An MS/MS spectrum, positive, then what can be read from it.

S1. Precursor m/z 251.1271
Top: 251.1264 [C14H19O4+ precursor]
High: 59.0493 [C3H7O+]	95.0853 [C7H11+]	139.0394 [C7H7O3+]	141.0546 [C7H9O3+]	177.0906 [C11H13O2+ (C3H6O2 lost)]	191.0698 [C11H11O3+ (C3H8O lost)]	205.0859 [C12H13O3+ (C2H6O lost)]	208.1089 [C12H16O3+•]	209.1156	218.1535
Mid: 80.9477	81.0698 [C6H9+]	83.0491 [C5H7O+]	93.0699 [C7H9+]	111.0803 [C7H11O+]	117.0908 [C6H13O2+]	139.0750 [C8H11O2+]	168.0657	173.0596 [C11H9O2+ (C3H10O2 lost)]	189.0905 [C12H13O2+ (C2H6O2 lost)]	205.1230	207.1016 [C12H15O3+ (C2H4O lost)]	209.0980	210.0747	210.1127	233.0804	233.1163 [C14H17O3+ (H2O lost)]
Interpretation: C14H19O4+; most likely C14H18O4 as [M+H]+. No structure assigned. Observed at 329 s.

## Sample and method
Acquired on: Q Exactive
Run type: pooled QC
Method: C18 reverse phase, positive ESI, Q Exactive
Title: Chemical and Genetic Fungal Diversity
MassIVE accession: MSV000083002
